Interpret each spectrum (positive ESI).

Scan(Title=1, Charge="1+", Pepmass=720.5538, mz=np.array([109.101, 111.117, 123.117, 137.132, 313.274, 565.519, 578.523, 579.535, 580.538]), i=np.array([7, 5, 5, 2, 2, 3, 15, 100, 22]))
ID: Fragments are those of a phosphatidylethanolamine. Mass fits PE 34:0, C39H78NO8P, as [M+H]+. Sum composition; the individual chains are not resolved. RT = 506 s.
Annotated peaks: 579.535 C37H71O4+ | 123.117 C9H15+ | 111.117 C8H15+ | 109.101 C8H13+

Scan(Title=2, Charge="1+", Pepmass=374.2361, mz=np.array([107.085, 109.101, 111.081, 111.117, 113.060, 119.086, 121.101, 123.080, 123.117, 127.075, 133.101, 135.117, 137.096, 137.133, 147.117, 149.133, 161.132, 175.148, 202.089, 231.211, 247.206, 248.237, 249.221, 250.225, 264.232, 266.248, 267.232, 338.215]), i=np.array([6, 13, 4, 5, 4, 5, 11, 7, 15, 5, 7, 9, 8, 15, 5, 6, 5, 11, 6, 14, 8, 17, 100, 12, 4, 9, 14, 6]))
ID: Likely formula C19H35NO4S ([M+H]+, ion C19H36NO4S+). (p = 0.82). RT = 384 s.
Annotated peaks: 338.215 C19H32NO2S+ (loss of 2 H2O) | 267.232 C17H31O2+ | 266.248 C17H32NO+ | 264.232 C17H30NO+ | 249.221 C17H29O+ | 248.237 C17H30N+ | 247.206 C17H27O+ | 231.211 C17H27+ | 202.089 C9H16NO2S+ | 175.148 C13H19+ | 161.132 C12H17+ | 149.133 C11H17+ | 147.117 C11H15+ | 137.133 C10H17+ | 137.096 C9H13O+ | 135.117 C10H15+ | 133.101 C10H13+ | 127.075 C7H11O2+ | 123.117 C9H15+ | 123.080 C8H11O+ | 121.101 C9H13+ | 119.086 C9H11+ | 111.117 C8H15+ | 111.081 C7H11O+ | 109.101 C8H13+ | 107.085 C8H11+

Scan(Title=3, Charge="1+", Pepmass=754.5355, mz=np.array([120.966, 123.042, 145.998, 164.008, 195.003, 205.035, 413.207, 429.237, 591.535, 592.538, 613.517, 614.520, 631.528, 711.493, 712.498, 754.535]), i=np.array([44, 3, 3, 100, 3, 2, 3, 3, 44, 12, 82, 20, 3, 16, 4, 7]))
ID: Likely formula C40H78NO8P ([M+Na]+, ion C40H78NNaO8P+). Class: Glycerophospholipids. (p = 0.96). RT = 643 s.
Annotated peaks: 754.535 C40H78NNaO8P+ precursor | 711.493 C38H73NaO8P+ (loss of C2H5N) | 613.517 C38H70NaO4+ | 164.008 C2H8NNaO4P+

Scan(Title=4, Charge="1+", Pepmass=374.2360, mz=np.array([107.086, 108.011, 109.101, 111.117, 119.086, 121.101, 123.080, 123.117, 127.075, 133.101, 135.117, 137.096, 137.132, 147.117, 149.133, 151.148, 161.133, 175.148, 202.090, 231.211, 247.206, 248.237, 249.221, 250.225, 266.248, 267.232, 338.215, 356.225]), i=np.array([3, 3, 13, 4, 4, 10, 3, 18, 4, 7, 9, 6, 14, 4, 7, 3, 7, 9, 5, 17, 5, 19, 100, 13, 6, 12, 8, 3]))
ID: Likely formula C19H35NO4S ([M+H]+, ion C19H36NO4S+). (p = 0.82). RT = 379 s.
Annotated peaks: 338.215 C19H32NO2S+ (loss of 2 H2O) | 267.232 C17H31O2+ | 266.248 C17H32NO+ | 249.221 C17H29O+ | 248.237 C17H30N+ | 247.206 C17H27O+ | 231.211 C17H27+ | 202.090 C9H16NO2S+ | 175.148 C13H19+ | 161.133 C12H17+ | 149.133 C11H17+ | 147.117 C11H15+ | 137.132 C10H17+ | 137.096 C9H13O+ | 135.117 C10H15+ | 133.101 C10H13+ | 127.075 C7H11O2+ | 123.117 C9H15+ | 121.101 C9H13+ | 119.086 C9H11+ | 109.101 C8H13+

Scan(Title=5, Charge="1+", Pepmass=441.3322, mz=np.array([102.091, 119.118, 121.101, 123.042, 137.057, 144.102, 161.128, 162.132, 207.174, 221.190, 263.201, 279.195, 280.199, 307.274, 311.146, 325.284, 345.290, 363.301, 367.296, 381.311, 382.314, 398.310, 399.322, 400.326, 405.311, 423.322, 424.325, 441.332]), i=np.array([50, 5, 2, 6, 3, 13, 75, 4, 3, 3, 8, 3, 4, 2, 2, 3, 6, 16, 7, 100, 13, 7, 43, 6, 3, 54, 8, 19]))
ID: Ion formula probably C24H45N2O5+. (p = 0.65). RT = 355 s.
Annotated peaks: 441.332 C24H45N2O5+ precursor | 423.322 C24H43N2O4+ (loss of H2O) | 399.322 C22H43N2O4+ (loss of C2H2O) | 381.311 C22H41N2O3+ (loss of C2H4O2) | 367.296 C21H39N2O3+ (loss of C3H6O2) | 363.301 C22H39N2O2+ (loss of C2H6O3) | 345.290 C22H37N2O+ (loss of C2H8O4) | 263.201 C17H27O2+ | 161.128 C7H17N2O2+ | 144.102 C7H14NO2+ | 119.118 C5H15N2O+ | 102.091 C5H12NO+

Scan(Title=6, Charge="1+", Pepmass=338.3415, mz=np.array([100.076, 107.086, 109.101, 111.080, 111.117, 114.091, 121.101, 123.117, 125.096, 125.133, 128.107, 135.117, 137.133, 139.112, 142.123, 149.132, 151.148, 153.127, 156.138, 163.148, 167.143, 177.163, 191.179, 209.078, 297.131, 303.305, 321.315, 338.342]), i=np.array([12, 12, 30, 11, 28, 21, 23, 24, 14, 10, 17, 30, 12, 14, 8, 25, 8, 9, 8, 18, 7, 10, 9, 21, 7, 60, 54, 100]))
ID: Tentative: FA 22:1 amide (C22H43NO, [M+H]+). RT = 510 s.
Annotated peaks: 338.342 C22H44NO+ precursor | 321.315 C22H41O+ (loss of NH3) | 303.305 C22H39+ (loss of H2O + NH3) | 177.163 C13H21+ | 167.143 C11H19O+ | 163.148 C12H19+ | 156.138 C9H18NO+ | 153.127 C10H17O+ | 151.148 C11H19+ | 149.132 C11H17+ | 142.123 C8H16NO+ | 139.112 C9H15O+ | 137.133 C10H17+ | 135.117 C10H15+ | 128.107 C7H14NO+ | 125.133 C9H17+ | 123.117 C9H15+ | 121.101 C9H13+ | 114.091 C6H12NO+ | 111.117 C8H15+ | 109.101 C8H13+

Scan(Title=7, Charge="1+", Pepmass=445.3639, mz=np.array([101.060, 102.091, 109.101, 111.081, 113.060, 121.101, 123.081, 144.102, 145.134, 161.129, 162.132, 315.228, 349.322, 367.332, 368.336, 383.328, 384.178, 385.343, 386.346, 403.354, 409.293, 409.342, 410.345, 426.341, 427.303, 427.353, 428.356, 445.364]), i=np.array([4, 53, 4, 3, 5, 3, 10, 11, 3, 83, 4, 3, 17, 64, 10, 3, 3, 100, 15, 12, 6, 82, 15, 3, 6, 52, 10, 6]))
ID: Likely formula C24H48N2O5 ([M+H]+, ion C24H49N2O5+). Class: Fatty Acyls. (p = 0.94). RT = 347 s.
Annotated peaks: 445.364 C24H49N2O5+ precursor | 427.353 C24H47N2O4+ (loss of H2O) | 409.342 C24H45N2O3+ (loss of 2 H2O) | 403.354 C22H47N2O4+ (loss of C2H2O) | 385.343 C22H45N2O3+ (loss of C2H4O2) | 367.332 C22H43N2O2+ (loss of C2H6O3) | 349.322 C22H41N2O+ (loss of C2H8O4) | 161.129 C7H17N2O2+ | 144.102 C7H14NO2+ | 123.081 C8H11O+ | 113.060 C6H9O2+ | 109.101 C8H13+ | 102.091 C5H12NO+

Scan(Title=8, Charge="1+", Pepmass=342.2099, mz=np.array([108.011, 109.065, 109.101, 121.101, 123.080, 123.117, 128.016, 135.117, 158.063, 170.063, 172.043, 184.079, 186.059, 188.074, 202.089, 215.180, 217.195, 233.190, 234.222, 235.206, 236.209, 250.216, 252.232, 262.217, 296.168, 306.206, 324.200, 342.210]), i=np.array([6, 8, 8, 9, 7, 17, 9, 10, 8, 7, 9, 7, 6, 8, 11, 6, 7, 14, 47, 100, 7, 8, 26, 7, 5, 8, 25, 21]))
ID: Composition C18H32NO3S+; not identified further. (p = 0.98). RT = 348 s.
Annotated peaks: 342.210 C18H32NO3S+ precursor | 324.200 C18H30NO2S+ (loss of H2O) | 306.206 C18H28NO3+ (loss of H4S) | 296.168 C16H26NO2S+ (loss of C2H6O) | 262.217 C17H28NO+ (loss of CH4O2S) | 252.232 C16H30NO+ (loss of C2H2O2S) | 250.216 C16H28NO+ (loss of C2H4O2S) | 235.206 C16H27O+ | 234.222 C16H28N+ | 233.190 C16H25O+ | 217.195 C16H25+ | 215.180 C16H23+ | 202.089 C9H16NO2S+ | 188.074 C8H14NO2S+ | 186.059 C8H12NO2S+ | 184.079 C9H14NOS+ | 172.043 C7H10NO2S+ | 170.063 C8H12NOS+ | 158.063 C7H12NOS+ | 135.117 C10H15+ | 128.016 C5H6NOS+ | 123.117 C9H15+ | 123.080 C8H11O+ | 121.101 C9H13+ | 109.101 C8H13+ | 109.065 C7H9O+ | 108.011 C2H6NO2S+

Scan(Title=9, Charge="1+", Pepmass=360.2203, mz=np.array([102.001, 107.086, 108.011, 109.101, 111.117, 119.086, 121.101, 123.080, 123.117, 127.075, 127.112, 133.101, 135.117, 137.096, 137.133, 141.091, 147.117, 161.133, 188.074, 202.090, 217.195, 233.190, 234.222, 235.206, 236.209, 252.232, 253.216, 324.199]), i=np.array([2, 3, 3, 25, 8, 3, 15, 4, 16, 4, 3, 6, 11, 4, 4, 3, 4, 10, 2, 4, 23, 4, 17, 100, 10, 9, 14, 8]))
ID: Likely formula C18H33NO4S ([M+H]+, ion C18H34NO4S+). (p = 0.75). RT = 346 s.
Annotated peaks: 324.199 C18H30NO2S+ (loss of 2 H2O) | 253.216 C16H29O2+ | 252.232 C16H30NO+ | 235.206 C16H27O+ | 234.222 C16H28N+ | 217.195 C16H25+ | 161.133 C12H17+ | 147.117 C11H15+ | 137.133 C10H17+ | 137.096 C9H13O+ | 135.117 C10H15+ | 133.101 C10H13+ | 127.075 C7H11O2+ | 123.117 C9H15+ | 123.080 C8H11O+ | 121.101 C9H13+ | 111.117 C8H15+ | 109.101 C8H13+

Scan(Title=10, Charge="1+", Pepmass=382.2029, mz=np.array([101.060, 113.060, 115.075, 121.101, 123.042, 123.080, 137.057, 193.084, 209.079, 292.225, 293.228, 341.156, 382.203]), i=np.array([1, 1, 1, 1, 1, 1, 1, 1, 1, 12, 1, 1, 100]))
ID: Composition C18H33NNaO4S+; not identified further. Another ion of the same compound would help confirm this. (p = 0.92). RT = 347 s.
Annotated peaks: 382.203 C18H33NNaO4S+ precursor | 292.225 C16H31NNaO2+ (loss of C2H2O2S) | 209.079 C9H14NaO4+ | 193.084 C9H14NaO3+ | 137.057 C6H10NaO2+ | 123.080 C8H11O+ | 123.042 C5H8NaO2+ | 121.101 C9H13+ | 115.075 C6H11O2+ | 113.060 C6H9O2+ | 101.060 C5H9O2+

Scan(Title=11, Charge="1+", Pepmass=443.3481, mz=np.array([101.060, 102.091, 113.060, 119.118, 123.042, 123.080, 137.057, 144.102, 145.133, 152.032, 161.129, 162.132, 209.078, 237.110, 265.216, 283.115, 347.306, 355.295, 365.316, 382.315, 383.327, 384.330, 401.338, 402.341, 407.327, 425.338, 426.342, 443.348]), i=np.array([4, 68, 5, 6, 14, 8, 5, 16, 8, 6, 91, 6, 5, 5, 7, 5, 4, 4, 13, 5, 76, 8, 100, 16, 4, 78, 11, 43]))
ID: Likely formula C24H46N2O5 ([M+H]+, ion C24H47N2O5+). (p = 0.78). RT = 366 s.
Annotated peaks: 443.348 C24H47N2O5+ precursor | 425.338 C24H45N2O4+ (loss of H2O) | 407.327 C24H43N2O3+ (loss of 2 H2O) | 401.338 C22H45N2O4+ (loss of C2H2O) | 383.327 C22H43N2O3+ (loss of C2H4O2) | 365.316 C22H41N2O2+ (loss of C2H6O3) | 355.295 C20H39N2O3+ (loss of C4H8O2) | 265.216 C17H29O2+ | 161.129 C7H17N2O2+ | 145.133 C7H17N2O+ | 144.102 C7H14NO2+ | 123.080 C8H11O+ | 119.118 C5H15N2O+ | 113.060 C6H9O2+ | 102.091 C5H12NO+

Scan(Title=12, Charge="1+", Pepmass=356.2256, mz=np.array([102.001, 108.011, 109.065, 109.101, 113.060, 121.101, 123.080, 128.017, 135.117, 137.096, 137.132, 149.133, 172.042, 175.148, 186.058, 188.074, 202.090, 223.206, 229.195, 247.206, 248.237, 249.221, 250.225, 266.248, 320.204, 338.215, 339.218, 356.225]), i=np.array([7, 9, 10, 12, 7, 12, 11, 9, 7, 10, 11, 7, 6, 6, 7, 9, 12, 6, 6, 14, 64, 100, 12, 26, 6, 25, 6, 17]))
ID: Ion formula probably C19H34NO3S+. (p = 0.85). RT = 377 s.
Annotated peaks: 356.225 C19H34NO3S+ precursor | 338.215 C19H32NO2S+ (loss of H2O) | 320.204 C19H30NOS+ (loss of 2 H2O) | 266.248 C17H32NO+ (loss of C2H2O2S) | 249.221 C17H29O+ | 248.237 C17H30N+ | 247.206 C17H27O+ | 229.195 C17H25+ | 223.206 C15H27O+ | 202.090 C9H16NO2S+ | 188.074 C8H14NO2S+ | 186.058 C8H12NO2S+ | 175.148 C13H19+ | 172.042 C7H10NO2S+ | 149.133 C11H17+ | 137.132 C10H17+ | 137.096 C9H13O+ | 135.117 C10H15+ | 128.017 C5H6NOS+ | 123.080 C8H11O+ | 121.101 C9H13+ | 113.060 C6H9O2+ | 109.101 C8H13+ | 109.065 C7H9O+ | 108.011 C2H6NO2S+ | 102.001 C3H4NOS+

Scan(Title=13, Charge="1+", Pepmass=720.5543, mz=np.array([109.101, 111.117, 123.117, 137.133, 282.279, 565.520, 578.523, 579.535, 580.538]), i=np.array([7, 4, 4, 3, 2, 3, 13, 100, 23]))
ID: Level 3: PE 34:0 | C39H78NO8P | [M+H]+. RT = 511 s.
Annotated peaks: 579.535 C37H71O4+ | 109.101 C8H13+

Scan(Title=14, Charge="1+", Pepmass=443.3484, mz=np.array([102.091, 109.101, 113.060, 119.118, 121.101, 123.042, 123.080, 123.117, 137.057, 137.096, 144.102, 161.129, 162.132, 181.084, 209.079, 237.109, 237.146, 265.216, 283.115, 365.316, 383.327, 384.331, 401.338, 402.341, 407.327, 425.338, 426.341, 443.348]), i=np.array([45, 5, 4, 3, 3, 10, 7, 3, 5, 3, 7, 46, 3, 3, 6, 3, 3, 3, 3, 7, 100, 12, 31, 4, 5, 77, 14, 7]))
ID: Likely formula C24H46N2O5 ([M+H]+, ion C24H47N2O5+). (p = 0.78). RT = 377 s.
Annotated peaks: 443.348 C24H47N2O5+ precursor | 425.338 C24H45N2O4+ (loss of H2O) | 407.327 C24H43N2O3+ (loss of 2 H2O) | 401.338 C22H45N2O4+ (loss of C2H2O) | 383.327 C22H43N2O3+ (loss of C2H4O2) | 365.316 C22H41N2O2+ (loss of C2H6O3) | 161.129 C7H17N2O2+ | 144.102 C7H14NO2+ | 123.080 C8H11O+ | 113.060 C6H9O2+ | 109.101 C8H13+ | 102.091 C5H12NO+

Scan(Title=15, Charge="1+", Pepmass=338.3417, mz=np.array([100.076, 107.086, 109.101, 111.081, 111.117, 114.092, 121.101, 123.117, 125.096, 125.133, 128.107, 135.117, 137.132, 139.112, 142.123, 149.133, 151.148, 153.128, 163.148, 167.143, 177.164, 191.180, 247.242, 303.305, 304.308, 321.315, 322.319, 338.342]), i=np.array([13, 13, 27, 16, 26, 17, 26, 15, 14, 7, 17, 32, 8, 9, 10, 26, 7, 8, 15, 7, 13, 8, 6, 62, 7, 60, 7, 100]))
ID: Likely formula C22H43NO ([M+H]+, ion C22H44NO+). Class: Fatty Acyls. (p = 0.95). RT = 536 s.
Annotated peaks: 338.342 C22H44NO+ precursor | 321.315 C22H41O+ (loss of NH3) | 303.305 C22H39+ (loss of H2O + NH3) | 177.164 C13H21+ | 167.143 C11H19O+ | 163.148 C12H19+ | 153.128 C10H17O+ | 151.148 C11H19+ | 149.133 C11H17+ | 142.123 C8H16NO+ | 139.112 C9H15O+ | 137.132 C10H17+ | 135.117 C10H15+ | 128.107 C7H14NO+ | 125.133 C9H17+ | 125.096 C8H13O+ | 123.117 C9H15+ | 121.101 C9H13+ | 114.092 C6H12NO+ | 111.117 C8H15+ | 111.081 C7H11O+ | 109.101 C8H13+ | 107.086 C8H11+ | 100.076 C5H10NO+

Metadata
Source: Streptomyces sp.
MS platform: Q Exactive
Sample metadata: method: C18 reversed phase, positive mode DDA, Q Exactive; material: culture extract; time: 14 days; medium: ISP-2 agar; extract: methanol
Title: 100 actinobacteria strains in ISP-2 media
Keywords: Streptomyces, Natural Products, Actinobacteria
